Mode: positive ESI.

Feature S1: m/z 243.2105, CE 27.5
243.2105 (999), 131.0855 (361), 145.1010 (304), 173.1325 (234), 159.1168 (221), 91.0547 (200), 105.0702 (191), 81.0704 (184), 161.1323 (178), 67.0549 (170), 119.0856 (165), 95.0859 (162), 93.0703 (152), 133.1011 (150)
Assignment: The ion is C18H27+.
Structure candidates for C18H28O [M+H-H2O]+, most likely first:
- CCC=CCC=CCC=CC=CC(O)CC=CCC (in silico) (0.04)
- CCC=CCC=CC=CC(O)CC=CCC=CCC (in silico) (0.03)
- CCC=CCC=CCC=CCC=CC=CC(O)CC (in silico) (0.03)
- something else (0.90)
Peak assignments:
- 67.0549 C5H7+
- 81.0704 C6H9+
- 91.0547 C7H7+
- 93.0703 C7H9+
- 95.0859 C7H11+
- 105.0702 C8H9+
- 119.0856 C9H11+
- 131.0855 C10H11+
- 133.1011 C10H13+
- 145.1010 C11H13+
- 159.1168 C12H15+
- 161.1323 C12H17+
- 173.1325 C13H17+
- 243.2105 C18H27+ precursor

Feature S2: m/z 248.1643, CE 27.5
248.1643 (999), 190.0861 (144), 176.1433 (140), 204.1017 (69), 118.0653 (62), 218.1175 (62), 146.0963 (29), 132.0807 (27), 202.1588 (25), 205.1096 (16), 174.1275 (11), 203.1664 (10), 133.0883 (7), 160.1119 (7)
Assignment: Likely formula C15H21NO2 ([M+H]+, ion C15H22NO2+).
Peak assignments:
- 118.0653 C8H8N+
- 132.0807 C9H10N+
- 146.0963 C10H12N+
- 160.1119 C11H14N+
- 174.1275 C12H16N+
- 176.1433 C12H18N+
- 190.0861 C11H12NO2+
- 202.1588 C14H20N+
- 204.1017 C12H14NO2+
- 205.1096 C12H15NO2+•
- 218.1175 C13H16NO2+
- 248.1643 C15H22NO2+ precursor

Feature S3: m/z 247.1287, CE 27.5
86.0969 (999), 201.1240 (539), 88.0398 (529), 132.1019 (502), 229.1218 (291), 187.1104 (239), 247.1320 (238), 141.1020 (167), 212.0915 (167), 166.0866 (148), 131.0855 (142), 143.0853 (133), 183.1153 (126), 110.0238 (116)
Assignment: [M+H]+ of C10H18N2O5. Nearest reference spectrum aspartylleucine, CC(C)CC(NC(=O)C(N)CC(=O)O)C(=O)O; the fit is partial, so an isomer is as likely.
Peak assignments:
- 86.0969 C5H12N+
- 88.0398 C3H6NO2+
- 110.0238 C5H4NO2+
- 132.1019 C6H14NO2+
- 141.1020 C7H13N2O+
- 166.0866 C9H12NO2+
- 201.1240 C9H17N2O3+
- 212.0915 C10H14NO4+
- 247.1320 C10H19N2O5+ precursor

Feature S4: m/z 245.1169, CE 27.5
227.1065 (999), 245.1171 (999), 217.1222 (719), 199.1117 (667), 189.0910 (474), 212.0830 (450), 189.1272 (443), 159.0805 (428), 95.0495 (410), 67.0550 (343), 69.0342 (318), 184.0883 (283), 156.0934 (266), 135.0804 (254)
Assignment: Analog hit: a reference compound | CC1C(=O)OC2C3=C(CO)C(=O)C=CC3(C)CCC12 | [M+H]+ | delta -18.0106 | -H2O. That gives C15H17O3+. Treat the relationship as a lead only.
Peak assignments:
- 69.0342 C4H5O+
- 95.0495 C6H7O+
- 135.0804 C9H11O+
- 156.0934 C12H12+•
- 159.0805 C11H11O+
- 184.0883 C13H12O+•
- 189.0910 C12H13O2+
- 189.1272 C13H17O+
- 199.1117 C14H15O+
- 217.1222 C14H17O2+
- 227.1065 C15H15O2+
- 245.1171 C15H17O3+ precursor

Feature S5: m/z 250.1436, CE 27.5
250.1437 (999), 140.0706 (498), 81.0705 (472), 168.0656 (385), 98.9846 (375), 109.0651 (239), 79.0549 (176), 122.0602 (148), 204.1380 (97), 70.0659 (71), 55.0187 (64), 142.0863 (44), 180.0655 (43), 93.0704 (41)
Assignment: The ion is C14H20NO3+.
Peak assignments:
- 55.0187 C3H3O+
- 70.0659 C4H8N+
- 79.0549 C6H7+
- 81.0705 C6H9+
- 93.0704 C7H9+
- 109.0651 C7H9O+
- 122.0602 C7H8NO+
- 140.0706 C7H10NO2+
- 142.0863 C7H12NO2+
- 168.0656 C8H10NO3+
- 180.0655 C9H10NO3+
- 204.1380 C13H18NO+
- 250.1437 C14H20NO3+ precursor

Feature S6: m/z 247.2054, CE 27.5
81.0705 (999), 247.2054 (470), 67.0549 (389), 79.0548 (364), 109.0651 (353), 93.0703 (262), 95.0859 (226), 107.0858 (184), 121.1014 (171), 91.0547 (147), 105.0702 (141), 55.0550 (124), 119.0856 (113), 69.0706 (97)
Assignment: The ion is C17H27O+.
Peak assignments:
- 55.0550 C4H7+
- 67.0549 C5H7+
- 69.0706 C5H9+
- 79.0548 C6H7+
- 81.0705 C6H9+
- 91.0547 C7H7+
- 93.0703 C7H9+
- 95.0859 C7H11+
- 105.0702 C8H9+
- 107.0858 C8H11+
- 109.0651 C7H9O+
- 119.0856 C9H11+
- 121.1014 C9H13+
- 247.2054 C17H27O+ precursor

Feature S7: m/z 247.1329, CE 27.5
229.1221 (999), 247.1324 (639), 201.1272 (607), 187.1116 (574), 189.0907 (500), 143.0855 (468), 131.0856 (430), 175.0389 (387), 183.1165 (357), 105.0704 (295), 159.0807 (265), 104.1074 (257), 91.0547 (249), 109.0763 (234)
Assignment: The ion is C15H19O3+.
Structure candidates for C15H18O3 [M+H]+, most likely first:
- 8-Epi-Xanthatine, C=C1C(=O)OC2CC(C)C(C=CC(C)=O)=CCC12 (0.14)
- something else (0.86)
Peak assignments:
- 91.0547 C7H7+
- 105.0704 C8H9+
- 131.0856 C10H11+
- 143.0855 C11H11+
- 159.0807 C11H11O+
- 175.0389 C10H7O3+
- 183.1165 C14H15+
- 187.1116 C13H15O+
- 189.0907 C12H13O2+
- 201.1272 C14H17O+
- 229.1221 C15H17O2+
- 247.1324 C15H19O3+ precursor

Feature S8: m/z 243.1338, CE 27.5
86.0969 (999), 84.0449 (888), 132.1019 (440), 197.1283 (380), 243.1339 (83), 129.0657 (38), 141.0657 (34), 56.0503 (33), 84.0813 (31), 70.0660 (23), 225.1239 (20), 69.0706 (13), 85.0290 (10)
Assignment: The ion is C11H19N2O4+.
Peak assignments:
- 84.0449 C4H6NO+
- 86.0969 C5H12N+
- 132.1019 C6H14NO2+
- 197.1283 C10H17N2O2+
- 243.1339 C11H19N2O4+ precursor

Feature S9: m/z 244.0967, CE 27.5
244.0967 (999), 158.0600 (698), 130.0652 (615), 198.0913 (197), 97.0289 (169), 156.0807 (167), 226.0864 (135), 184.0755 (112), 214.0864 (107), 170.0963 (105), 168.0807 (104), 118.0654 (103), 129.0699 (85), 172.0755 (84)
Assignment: The ion is C14H14NO3+.
Peak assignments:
- 97.0289 C5H5O2+
- 118.0654 C8H8N+
- 129.0699 C10H9+
- 130.0652 C9H8N+
- 156.0807 C11H10N+
- 158.0600 C10H8NO+
- 168.0807 C12H10N+
- 170.0963 C12H12N+
- 172.0755 C11H10NO+
- 184.0755 C12H10NO+
- 198.0913 C13H12NO+
- 214.0864 C13H12NO2+
- 226.0864 C14H12NO2+
- 244.0967 C14H14NO3+ precursor

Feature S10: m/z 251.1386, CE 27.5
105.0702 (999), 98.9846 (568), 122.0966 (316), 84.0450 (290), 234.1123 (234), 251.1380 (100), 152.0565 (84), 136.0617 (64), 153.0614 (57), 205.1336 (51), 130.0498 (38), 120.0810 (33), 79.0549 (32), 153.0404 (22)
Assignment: Likely formula C13H18N2O3 ([M+H]+, ion C13H19N2O3+). Likely class: Carboxylic acids and derivatives.
Structure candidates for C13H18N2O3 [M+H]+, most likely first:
- 2-amino-5-oxo-5-(2-phenylethylamino)pentanoic acid, NC(CCC(=O)NCCc1ccccc1)C(=O)O (in silico) (0.23)
- something else (0.77)
Peak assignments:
- 84.0450 C4H6NO+
- 105.0702 C8H9+
- 122.0966 C8H12N+
- 205.1336 C12H17N2O+
- 234.1123 C13H16NO3+
- 251.1380 C13H19N2O3+ precursor

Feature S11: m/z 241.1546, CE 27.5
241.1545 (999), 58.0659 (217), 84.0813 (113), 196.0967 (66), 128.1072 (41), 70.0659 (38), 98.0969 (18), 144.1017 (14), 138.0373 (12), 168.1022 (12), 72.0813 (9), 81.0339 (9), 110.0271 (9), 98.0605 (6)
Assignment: The ion is C12H21N2O3+.
Structure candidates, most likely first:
- N,N-dimethyl-prolyl-proline, C[N+]1(C)CCCC1C(=O)N1CCCC1C(=O)O as [M]+ (0.30)
- CN(C)CCC=CC(=O)N1CCCC1C(=O)O as [M+H]+ (in silico) (0.03)
- something else (0.67)
Peak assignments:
- 58.0659 C3H8N+
- 70.0659 C4H8N+
- 72.0813 C4H10N+
- 81.0339 C5H5O+
- 84.0813 C5H10N+
- 98.0969 C6H12N+
- 128.1072 C7H14NO+
- 144.1017 C7H14NO2+
- 168.1022 C9H14NO2+
- 196.0967 C10H14NO3+
- 241.1545 C12H21N2O3+ precursor

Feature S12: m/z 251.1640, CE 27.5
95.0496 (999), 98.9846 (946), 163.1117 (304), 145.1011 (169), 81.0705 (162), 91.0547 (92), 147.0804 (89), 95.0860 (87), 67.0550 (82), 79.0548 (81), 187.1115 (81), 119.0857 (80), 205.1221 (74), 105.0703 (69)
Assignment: The ion is C15H23O3+.
Peak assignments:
- 67.0550 C5H7+
- 79.0548 C6H7+
- 81.0705 C6H9+
- 91.0547 C7H7+
- 95.0496 C6H7O+
- 95.0860 C7H11+
- 105.0703 C8H9+
- 119.0857 C9H11+
- 145.1011 C11H13+
- 147.0804 C10H11O+
- 163.1117 C11H15O+
- 187.1115 C13H15O+
- 205.1221 C13H17O2+

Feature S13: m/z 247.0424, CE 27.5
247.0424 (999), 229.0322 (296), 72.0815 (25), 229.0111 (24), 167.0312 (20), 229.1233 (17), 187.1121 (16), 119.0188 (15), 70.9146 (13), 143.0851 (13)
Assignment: Likely formula C7H12O8 ([M+Na]+, ion C7H12NaO8+).
Structure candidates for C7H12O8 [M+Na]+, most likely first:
- 2,3,4,5,6-pentahydroxy-7-oxoheptanoic acid, O=CC(O)C(O)C(O)C(O)C(O)C(=O)O (0.08)
- 2,3-dihydroxy-3-(3,4,5-trihydroxyoxolan-2-yl)propanoic acid, O=C(O)C(O)C(O)C1OC(O)C(O)C1O (0.05)
- something else (0.87)
Peak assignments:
- 167.0312 C6H8NaO4+
- 229.0322 C7H10NaO7+
- 247.0424 C7H12NaO8+ precursor

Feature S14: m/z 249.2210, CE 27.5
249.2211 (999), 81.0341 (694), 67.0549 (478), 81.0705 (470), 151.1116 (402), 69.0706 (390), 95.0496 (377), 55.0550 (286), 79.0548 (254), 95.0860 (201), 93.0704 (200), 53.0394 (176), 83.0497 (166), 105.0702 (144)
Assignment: The ion is C17H29O+.
Peak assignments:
- 53.0394 C4H5+
- 55.0550 C4H7+
- 67.0549 C5H7+
- 69.0706 C5H9+
- 79.0548 C6H7+
- 81.0341 C5H5O+
- 81.0705 C6H9+
- 83.0497 C5H7O+
- 93.0704 C7H9+
- 95.0496 C6H7O+
- 95.0860 C7H11+
- 105.0702 C8H9+
- 151.1116 C10H15O+
- 249.2211 C17H29O+ precursor

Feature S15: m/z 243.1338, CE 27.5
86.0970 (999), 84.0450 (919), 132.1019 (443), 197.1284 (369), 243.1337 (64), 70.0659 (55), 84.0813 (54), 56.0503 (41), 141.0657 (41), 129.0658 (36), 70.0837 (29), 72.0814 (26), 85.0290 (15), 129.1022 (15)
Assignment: The ion is C11H19N2O4+. Likely class: Carboxylic acids and derivatives.
Peak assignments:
- 56.0503 C3H6N+
- 70.0659 C4H8N+
- 84.0450 C4H6NO+
- 84.0813 C5H10N+
- 86.0970 C5H12N+
- 132.1019 C6H14NO2+
- 141.0657 C6H9N2O2+
- 197.1284 C10H17N2O2+
- 243.1337 C11H19N2O4+ precursor

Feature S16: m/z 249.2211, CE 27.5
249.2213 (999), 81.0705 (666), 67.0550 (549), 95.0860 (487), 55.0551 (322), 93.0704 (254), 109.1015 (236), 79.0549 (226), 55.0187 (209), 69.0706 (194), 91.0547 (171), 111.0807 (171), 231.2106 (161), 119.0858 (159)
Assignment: The ion is C17H29O+.
Peak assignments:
- 55.0187 C3H3O+
- 55.0551 C4H7+
- 67.0550 C5H7+
- 69.0706 C5H9+
- 79.0549 C6H7+
- 81.0705 C6H9+
- 91.0547 C7H7+
- 93.0704 C7H9+
- 95.0860 C7H11+
- 109.1015 C8H13+
- 111.0807 C7H11O+
- 119.0858 C9H11+
- 231.2106 C17H27+
- 249.2213 C17H29O+ precursor

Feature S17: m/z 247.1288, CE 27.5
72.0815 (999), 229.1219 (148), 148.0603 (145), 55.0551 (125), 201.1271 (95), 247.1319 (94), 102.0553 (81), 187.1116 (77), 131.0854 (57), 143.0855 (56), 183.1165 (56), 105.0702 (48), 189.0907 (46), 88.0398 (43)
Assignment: Likely formula C10H18N2O5 ([M+H]+, ion C10H19N2O5+).
Structure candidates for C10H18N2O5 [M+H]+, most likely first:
- Val-Glu, CC(C)C(N)C(=O)NC(CCC(=O)O)C(=O)O (0.22)
- something else (0.78)
Peak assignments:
- 55.0551 C4H7+
- 72.0815 C4H10N+
- 88.0398 C3H6NO2+
- 102.0553 C4H8NO2+
- 105.0702 C8H9+
- 148.0603 C5H10NO4+
- 247.1319 C10H19N2O5+ precursor

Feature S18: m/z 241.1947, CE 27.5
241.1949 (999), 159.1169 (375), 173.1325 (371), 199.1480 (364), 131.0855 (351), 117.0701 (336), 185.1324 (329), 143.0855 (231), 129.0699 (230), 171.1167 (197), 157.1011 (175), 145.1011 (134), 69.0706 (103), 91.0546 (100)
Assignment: The ion is C18H25+.
Peak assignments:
- 69.0706 C5H9+
- 91.0546 C7H7+
- 117.0701 C9H9+
- 129.0699 C10H9+
- 131.0855 C10H11+
- 143.0855 C11H11+
- 145.1011 C11H13+
- 157.1011 C12H13+
- 159.1169 C12H15+
- 171.1167 C13H15+
- 173.1325 C13H17+
- 185.1324 C14H17+
- 199.1480 C15H19+
- 241.1949 C18H25+ precursor

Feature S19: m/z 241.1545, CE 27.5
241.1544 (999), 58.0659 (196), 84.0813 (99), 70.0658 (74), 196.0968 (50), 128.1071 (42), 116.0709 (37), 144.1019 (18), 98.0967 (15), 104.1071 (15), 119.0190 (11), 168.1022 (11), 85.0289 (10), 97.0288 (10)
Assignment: The ion is C12H21N2O3+. Likely class: Carboxylic acids and derivatives.
Structure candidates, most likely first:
- N,N-dimethyl-prolyl-proline, C[N+]1(C)CCCC1C(=O)N1CCCC1C(=O)O as [M]+ (0.30)
- CN(C)CCC=CC(=O)N1CCCC1C(=O)O as [M+H]+ (in silico) (0.03)
- something else (0.67)
Peak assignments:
- 58.0659 C3H8N+
- 70.0658 C4H8N+
- 84.0813 C5H10N+
- 85.0289 C4H5O2+
- 97.0288 C5H5O2+
- 98.0967 C6H12N+
- 104.1071 C5H14NO+
- 116.0709 C5H10NO2+
- 128.1071 C7H14NO+
- 144.1019 C7H14NO2+
- 168.1022 C9H14NO2+
- 196.0968 C10H14NO3+
- 241.1544 C12H21N2O3+ precursor

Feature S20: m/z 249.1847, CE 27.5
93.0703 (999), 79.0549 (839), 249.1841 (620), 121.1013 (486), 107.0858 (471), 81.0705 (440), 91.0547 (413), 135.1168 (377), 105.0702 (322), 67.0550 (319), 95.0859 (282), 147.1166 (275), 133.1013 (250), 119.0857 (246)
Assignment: The ion is C16H25O2+.
Peak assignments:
- 67.0550 C5H7+
- 79.0549 C6H7+
- 81.0705 C6H9+
- 91.0547 C7H7+
- 93.0703 C7H9+
- 95.0859 C7H11+
- 105.0702 C8H9+
- 107.0858 C8H11+
- 119.0857 C9H11+
- 121.1013 C9H13+
- 133.1013 C10H13+
- 135.1168 C10H15+
- 147.1166 C11H15+
- 249.1841 C16H25O2+ precursor

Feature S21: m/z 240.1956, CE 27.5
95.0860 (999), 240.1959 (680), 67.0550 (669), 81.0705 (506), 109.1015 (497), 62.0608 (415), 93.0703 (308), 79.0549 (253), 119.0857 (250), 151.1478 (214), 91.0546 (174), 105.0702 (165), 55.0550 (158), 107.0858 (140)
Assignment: Fragments are those of a N-acylethanolamine. Mass fits NAE 12:2, C14H25NO2, as [M+H]+. Double-bond position and branching are not determined.
Peak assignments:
- 55.0550 C4H7+
- 62.0608 C2H8NO+
- 67.0550 C5H7+
- 79.0549 C6H7+
- 81.0705 C6H9+
- 91.0546 C7H7+
- 93.0703 C7H9+
- 95.0860 C7H11+
- 105.0702 C8H9+
- 107.0858 C8H11+
- 109.1015 C8H13+
- 119.0857 C9H11+
- 151.1478 C11H19+
- 240.1959 C14H26NO2+ precursor

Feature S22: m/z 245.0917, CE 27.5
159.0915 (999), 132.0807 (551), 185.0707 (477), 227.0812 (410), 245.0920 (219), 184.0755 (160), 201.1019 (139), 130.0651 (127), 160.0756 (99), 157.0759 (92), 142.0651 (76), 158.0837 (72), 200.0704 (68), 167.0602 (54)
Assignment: The ion is C13H13N2O3+.
Structure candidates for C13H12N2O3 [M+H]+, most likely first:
- O=C(O)CC(=O)NC=Cc1c[nH]c2ccccc12 (in silico) (0.10)
- 4-(1H-indol-3-yl)-2-oxopyrrolidine-3-carboxylic acid, O=C(O)C1C(=O)NCC1c1c[nH]c2ccccc12 (0.08)
- something else (0.82)
Peak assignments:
- 130.0651 C9H8N+
- 132.0807 C9H10N+
- 142.0651 C10H8N+
- 157.0759 C10H9N2+
- 159.0915 C10H11N2+
- 160.0756 C10H10NO+
- 167.0602 C11H7N2+
- 184.0755 C12H10NO+
- 185.0707 C11H9N2O+
- 200.0704 C12H10NO2+
- 201.1019 C12H13N2O+
- 227.0812 C13H11N2O2+
- 245.0920 C13H13N2O3+ precursor

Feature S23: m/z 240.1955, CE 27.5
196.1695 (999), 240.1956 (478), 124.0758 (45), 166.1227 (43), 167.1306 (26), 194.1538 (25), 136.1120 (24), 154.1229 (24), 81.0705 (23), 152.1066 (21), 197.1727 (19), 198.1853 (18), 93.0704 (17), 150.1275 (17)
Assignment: The ion is C14H26NO2+.
Peak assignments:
- 124.0758 C7H10NO+
- 166.1227 C10H16NO+
- 196.1695 C12H22NO+
- 240.1956 C14H26NO2+ precursor

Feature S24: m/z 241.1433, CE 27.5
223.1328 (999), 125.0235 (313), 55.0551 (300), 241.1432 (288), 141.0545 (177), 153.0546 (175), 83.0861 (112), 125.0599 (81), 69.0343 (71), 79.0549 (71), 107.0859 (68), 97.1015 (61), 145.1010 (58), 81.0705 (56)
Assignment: Likely formula C13H20O4 ([M+H]+, ion C13H21O4+).
Structure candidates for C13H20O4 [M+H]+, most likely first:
- Violapyrone L, Cc1c(O)cc(CCCC(O)C(C)C)oc1=O (0.10)
- Violapyrone F, Cc1c(O)cc(CCCCC(C)(C)O)oc1=O (0.04)
- something else (0.86)
Peak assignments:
- 55.0551 C4H7+
- 69.0343 C4H5O+
- 79.0549 C6H7+
- 81.0705 C6H9+
- 83.0861 C6H11+
- 97.1015 C7H13+
- 107.0859 C8H11+
- 125.0235 C6H5O3+
- 125.0599 C7H9O2+
- 141.0545 C7H9O3+
- 145.1010 C11H13+
- 153.0546 C8H9O3+
- 223.1328 C13H19O3+
- 241.1432 C13H21O4+ precursor

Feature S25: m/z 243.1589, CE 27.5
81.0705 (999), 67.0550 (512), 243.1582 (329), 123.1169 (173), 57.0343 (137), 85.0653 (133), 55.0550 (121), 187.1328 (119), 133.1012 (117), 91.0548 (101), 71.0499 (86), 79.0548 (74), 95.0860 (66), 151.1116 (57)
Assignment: The ion is C13H23O4+.
Structure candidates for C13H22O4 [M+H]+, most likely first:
- O=C(CCCCCCCC1CO1)OCC1CO1 (in silico) (0.08)
- something else (0.92)
Peak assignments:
- 55.0550 C4H7+
- 57.0343 C3H5O+
- 67.0550 C5H7+
- 71.0499 C4H7O+
- 79.0548 C6H7+
- 81.0705 C6H9+
- 85.0653 C5H9O+
- 91.0548 C7H7+
- 95.0860 C7H11+
- 123.1169 C9H15+
- 133.1012 C10H13+
- 151.1116 C10H15O+
- 187.1328 C10H19O3+
- 243.1582 C13H23O4+ precursor

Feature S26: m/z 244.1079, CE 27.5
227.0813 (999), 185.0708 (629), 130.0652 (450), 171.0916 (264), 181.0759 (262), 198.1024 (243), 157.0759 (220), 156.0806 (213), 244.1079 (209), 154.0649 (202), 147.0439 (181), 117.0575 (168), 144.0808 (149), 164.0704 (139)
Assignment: Likely formula C13H13N3O2 ([M+H]+, ion C13H14N3O2+).
Structure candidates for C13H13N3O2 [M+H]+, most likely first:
- N#CCn1cc(CC(N)C(=O)O)c2ccccc21 (in silico) (0.13)
- something else (0.87)
Peak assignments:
- 117.0575 C8H7N+•
- 130.0652 C9H8N+
- 144.0808 C10H10N+
- 147.0439 C9H7O2+
- 154.0649 C11H8N+
- 156.0806 C11H10N+
- 157.0759 C10H9N2+
- 164.0704 C9H10NO2+
- 171.0916 C11H11N2+
- 181.0759 C12H9N2+
- 185.0708 C11H9N2O+
- 198.1024 C12H12N3+
- 227.0813 C13H11N2O2+
- 244.1079 C13H14N3O2+ precursor

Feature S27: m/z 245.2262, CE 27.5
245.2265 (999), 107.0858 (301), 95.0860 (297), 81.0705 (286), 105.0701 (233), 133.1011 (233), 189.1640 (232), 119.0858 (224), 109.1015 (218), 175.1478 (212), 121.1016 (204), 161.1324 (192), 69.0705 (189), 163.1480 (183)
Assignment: The ion is C18H29+.
Structure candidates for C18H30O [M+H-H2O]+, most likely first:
- octadeca-7,9,12,15-tetraen-6-ol, CCC=CCC=CCC=CC=CC(O)CCCCC (0.44)
- octadeca-3,6,10,12-tetraen-9-ol, CCC=CCC=CCC(O)C=CC=CCCCCC (0.06)
- octadeca-4,6,9,12-tetraen-3-ol, CCCCCC=CCC=CCC=CC=CC(O)CC (0.04)
- something else (0.46)
Peak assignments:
- 69.0705 C5H9+
- 81.0705 C6H9+
- 95.0860 C7H11+
- 105.0701 C8H9+
- 107.0858 C8H11+
- 109.1015 C8H13+
- 119.0858 C9H11+
- 121.1016 C9H13+
- 133.1011 C10H13+
- 161.1324 C12H17+
- 163.1480 C12H19+
- 175.1478 C13H19+
- 189.1640 C14H21+
- 245.2265 C18H29+ precursor

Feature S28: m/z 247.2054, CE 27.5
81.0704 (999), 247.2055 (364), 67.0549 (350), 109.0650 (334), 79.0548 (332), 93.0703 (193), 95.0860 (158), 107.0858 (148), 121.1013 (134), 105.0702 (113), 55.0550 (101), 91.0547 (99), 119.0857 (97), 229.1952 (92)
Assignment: The ion is C17H27O+.
Peak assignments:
- 55.0550 C4H7+
- 67.0549 C5H7+
- 79.0548 C6H7+
- 81.0704 C6H9+
- 91.0547 C7H7+
- 93.0703 C7H9+
- 95.0860 C7H11+
- 105.0702 C8H9+
- 107.0858 C8H11+
- 109.0650 C7H9O+
- 119.0857 C9H11+
- 121.1013 C9H13+
- 229.1952 C17H25+
- 247.2055 C17H27O+ precursor

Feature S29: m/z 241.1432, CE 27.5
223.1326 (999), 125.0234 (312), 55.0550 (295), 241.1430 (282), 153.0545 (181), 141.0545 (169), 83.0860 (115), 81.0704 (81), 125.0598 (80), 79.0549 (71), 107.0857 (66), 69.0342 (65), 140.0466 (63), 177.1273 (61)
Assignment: Likely formula C13H20O4 ([M+H]+, ion C13H21O4+).
Structure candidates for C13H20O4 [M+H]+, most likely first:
- Violapyrone L, Cc1c(O)cc(CCCC(O)C(C)C)oc1=O (0.10)
- Violapyrone F, Cc1c(O)cc(CCCCC(C)(C)O)oc1=O (0.04)
- something else (0.86)
Peak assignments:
- 55.0550 C4H7+
- 69.0342 C4H5O+
- 79.0549 C6H7+
- 81.0704 C6H9+
- 83.0860 C6H11+
- 107.0857 C8H11+
- 125.0234 C6H5O3+
- 125.0598 C7H9O2+
- 141.0545 C7H9O3+
- 153.0545 C8H9O3+
- 177.1273 C12H17O+
- 223.1326 C13H19O3+
- 241.1430 C13H21O4+ precursor

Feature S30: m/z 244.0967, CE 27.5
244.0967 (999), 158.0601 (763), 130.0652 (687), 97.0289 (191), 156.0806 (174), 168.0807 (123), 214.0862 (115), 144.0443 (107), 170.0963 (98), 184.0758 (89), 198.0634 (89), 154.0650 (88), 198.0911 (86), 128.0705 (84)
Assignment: The ion is C14H14NO3+.
Peak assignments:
- 97.0289 C5H5O2+
- 128.0705 C6H10NO2+
- 130.0652 C9H8N+
- 144.0443 C9H6NO+
- 154.0650 C11H8N+
- 156.0806 C11H10N+
- 158.0601 C10H8NO+
- 168.0807 C12H10N+
- 170.0963 C12H12N+
- 184.0758 C12H10NO+
- 198.0911 C13H12NO+
- 214.0862 C13H12NO2+
- 244.0967 C14H14NO3+ precursor

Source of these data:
Organism listed for the study: Passiflora edulis
MS platform: Q Exactive
Title: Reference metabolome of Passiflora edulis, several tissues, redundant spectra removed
